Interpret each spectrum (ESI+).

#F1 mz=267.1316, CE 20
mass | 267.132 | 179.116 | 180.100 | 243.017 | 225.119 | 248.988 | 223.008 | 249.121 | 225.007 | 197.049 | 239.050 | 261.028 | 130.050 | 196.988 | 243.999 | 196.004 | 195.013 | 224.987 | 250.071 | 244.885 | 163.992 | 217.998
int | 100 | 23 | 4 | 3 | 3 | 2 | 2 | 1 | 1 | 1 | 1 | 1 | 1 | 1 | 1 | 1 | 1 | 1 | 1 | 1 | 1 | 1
assignment | precursor | C8H16N2NaO+ | C8H15NNaO2+ | - | - | - | - | C11H18N2NaO3+ | - | - | - | - | - | - | - | - | - | - | - | - | - | -
Annotation: C11H20N2NaO4+; most likely C11H20N2O4 as [M+Na]+. No structure assigned. Class: Carboxylic acids and derivatives. Estimated probability 0.98.

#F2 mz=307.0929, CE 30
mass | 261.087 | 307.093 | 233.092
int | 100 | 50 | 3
assignment | C13H13N2O4+ | precursor | -
Annotation: Ion formula probably C14H15N2O6+. Estimated probability 0.65.
Possible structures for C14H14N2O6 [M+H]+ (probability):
- O=C(O)C(Cc1c[nH]c2ccccc12)NC(=O)C(O)C(=O)O (in silico): 0.13
- not listed: 0.87

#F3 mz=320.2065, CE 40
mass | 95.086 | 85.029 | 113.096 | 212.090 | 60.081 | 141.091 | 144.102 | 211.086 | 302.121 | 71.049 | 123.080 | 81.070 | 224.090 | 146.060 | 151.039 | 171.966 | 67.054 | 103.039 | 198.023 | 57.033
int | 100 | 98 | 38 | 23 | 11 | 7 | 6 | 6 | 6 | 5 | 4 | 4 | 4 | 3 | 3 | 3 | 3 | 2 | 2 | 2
assignment | C7H11+ | C4H5O2+ | C7H13O+ | - | C3H10N+ | C8H13O2+ | C7H14NO2+ | - | - | C4H7O+ | C8H11O+ | - | - | - | - | - | - | - | - | -
Annotation: Fragments are those of a acylcarnitine. Mass fits CAR 8:0;O2, C15H29NO6, as [M+H]+.

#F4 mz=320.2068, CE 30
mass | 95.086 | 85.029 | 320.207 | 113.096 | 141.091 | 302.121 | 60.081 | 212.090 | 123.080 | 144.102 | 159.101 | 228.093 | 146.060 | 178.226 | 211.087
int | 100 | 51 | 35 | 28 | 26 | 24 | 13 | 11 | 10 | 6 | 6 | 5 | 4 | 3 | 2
assignment | C7H11+ | C4H5O2+ | precursor | C7H13O+ | C8H13O2+ | - | C3H10N+ | - | C8H11O+ | C7H14NO2+ | C8H15O3+ | - | C9H8NO+ | - | -
Annotation: acylcarnitine; CAR 8:0;O2; C15H29NO6; [M+H]+.

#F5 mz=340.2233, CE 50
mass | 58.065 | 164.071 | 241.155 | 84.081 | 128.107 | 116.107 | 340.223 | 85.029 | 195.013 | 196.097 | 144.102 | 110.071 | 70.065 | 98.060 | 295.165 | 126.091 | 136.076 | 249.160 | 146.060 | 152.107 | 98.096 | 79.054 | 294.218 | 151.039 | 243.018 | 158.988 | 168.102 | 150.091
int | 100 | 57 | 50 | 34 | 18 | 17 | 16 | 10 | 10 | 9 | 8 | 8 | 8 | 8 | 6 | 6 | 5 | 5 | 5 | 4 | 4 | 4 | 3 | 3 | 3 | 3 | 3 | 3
assignment | C3H8N+ | C9H10NO2+ | C12H21N2O3+ | C5H10N+ | C7H14NO+ | C6H14NO+ | precursor | C4H5O2+ | - | C10H14NO3+ | C7H14NO2+ | C5H8N3+ | C4H8N+ | C5H8NO+ | C15H23N2O4+ | C7H12NO+ | C8H10NO+ | C14H21N2O2+ | C9H8NO+ | C9H14NO+ | C6H12N+ | C6H7+ | - | - | - | - | - | -
Annotation: C17H30N3O4+; most likely C17H29N3O4 as [M+H]+. No structure assigned. Estimated probability 0.86.

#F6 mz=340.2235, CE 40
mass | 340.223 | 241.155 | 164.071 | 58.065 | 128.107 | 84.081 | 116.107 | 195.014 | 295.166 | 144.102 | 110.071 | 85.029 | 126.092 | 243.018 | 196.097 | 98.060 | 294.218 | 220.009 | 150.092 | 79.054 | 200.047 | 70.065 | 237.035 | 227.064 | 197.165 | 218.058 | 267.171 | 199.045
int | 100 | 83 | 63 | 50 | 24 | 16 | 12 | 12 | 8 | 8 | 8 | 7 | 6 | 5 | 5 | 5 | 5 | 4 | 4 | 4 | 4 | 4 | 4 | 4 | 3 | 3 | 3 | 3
assignment | precursor | C12H21N2O3+ | C9H10NO2+ | C3H8N+ | C7H14NO+ | C5H10N+ | C6H14NO+ | - | C15H23N2O4+ | C7H14NO2+ | C5H8N3+ | C4H5O2+ | C7H12NO+ | - | C10H14NO3+ | C5H8NO+ | C16H28N3O2+ | - | C9H12NO+ | C6H7+ | - | C4H8N+ | - | - | C11H21N2O+ | - | - | -
Annotation: C17H30N3O4+; most likely C17H29N3O4 as [M+H]+. No structure assigned. Estimated probability 0.84.

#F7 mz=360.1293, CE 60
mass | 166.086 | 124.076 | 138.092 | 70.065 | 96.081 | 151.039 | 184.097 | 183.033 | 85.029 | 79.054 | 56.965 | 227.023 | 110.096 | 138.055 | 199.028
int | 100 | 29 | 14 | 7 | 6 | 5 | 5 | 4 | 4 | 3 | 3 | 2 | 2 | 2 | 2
assignment | C9H12NO2+ | C7H10NO+ | C8H12NO+ | C4H8N+ | C6H10N+ | C8H7O3+ | C9H14NO3+ | - | - | - | - | - | - | - | -
Annotation: The ion is C15H22NO9+. Estimated probability 0.94.

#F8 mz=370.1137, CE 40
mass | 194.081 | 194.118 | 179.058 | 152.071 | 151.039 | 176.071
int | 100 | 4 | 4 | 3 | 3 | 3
assignment | C10H12NO3+ | C11H16NO2+ | - | - | - | -
Annotation: The ion is C16H20NO9+. Class: Organooxygen compounds. Estimated probability 0.97.

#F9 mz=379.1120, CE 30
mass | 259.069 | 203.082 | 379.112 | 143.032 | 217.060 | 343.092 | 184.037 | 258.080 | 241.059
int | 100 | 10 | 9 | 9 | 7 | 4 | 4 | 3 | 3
assignment | C11H12N2NaO4+ | C11H11N2O2+ | precursor | C4H8NaO4+ | C9H10N2NaO3+ | - | - | - | -
Annotation: C15H20N2NaO8+; most likely C15H20N2O8 as [M+Na]+. No structure assigned. Estimated probability 0.96.

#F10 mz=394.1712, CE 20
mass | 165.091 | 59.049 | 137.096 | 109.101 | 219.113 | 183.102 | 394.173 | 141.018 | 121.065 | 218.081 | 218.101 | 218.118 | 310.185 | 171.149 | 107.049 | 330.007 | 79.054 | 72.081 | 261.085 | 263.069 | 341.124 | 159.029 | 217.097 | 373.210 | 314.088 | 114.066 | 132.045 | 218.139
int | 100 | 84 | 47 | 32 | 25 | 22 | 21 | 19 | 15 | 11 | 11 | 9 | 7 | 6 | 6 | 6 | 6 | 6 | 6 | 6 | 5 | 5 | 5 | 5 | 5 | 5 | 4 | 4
assignment | C10H13O2+ | C3H7O+ | C9H13O+ | C8H13+ | - | C10H15O3+ | precursor | C6H5O4+ | C8H9O+ | - | - | C13H16NO2+ | - | - | C7H7O+ | - | C6H7+ | - | - | - | C16H21O8+ | C6H7O5+ | - | - | C13H16NO8+ | - | - | C10H20NO4+
Annotation: C16H28NO10+; most likely C16H24O10 as [M+NH4]+. No structure assigned. Estimated probability 0.93.

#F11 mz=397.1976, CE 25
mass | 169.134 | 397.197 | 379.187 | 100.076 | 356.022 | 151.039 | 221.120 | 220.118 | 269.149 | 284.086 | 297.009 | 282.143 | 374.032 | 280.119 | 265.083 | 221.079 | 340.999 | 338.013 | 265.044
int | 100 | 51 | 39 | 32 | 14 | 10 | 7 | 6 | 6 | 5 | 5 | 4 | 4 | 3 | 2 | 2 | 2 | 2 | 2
assignment | C9H17N2O+ | precursor | C19H27N2O6+ | C5H10NO+ | - | C8H7O3+ | - | C9H18NO5+ | C13H21N2O4+ | - | - | - | - | - | - | - | - | - | -
Annotation: Ion C19H29N2O7+; neutral C19H28N2O7, RDBE 7; structure open.

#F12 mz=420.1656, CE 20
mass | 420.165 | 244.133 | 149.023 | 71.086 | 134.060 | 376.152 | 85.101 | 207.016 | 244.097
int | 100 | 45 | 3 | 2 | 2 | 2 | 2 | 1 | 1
assignment | precursor | C15H18NO2+ | C8H5O3+ | C5H11+ | - | - | - | - | -
Annotation: Formula only (level 4): ion C21H26NO8+; adduct uncertain.

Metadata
Study organism: Homo sapiens
Dataset: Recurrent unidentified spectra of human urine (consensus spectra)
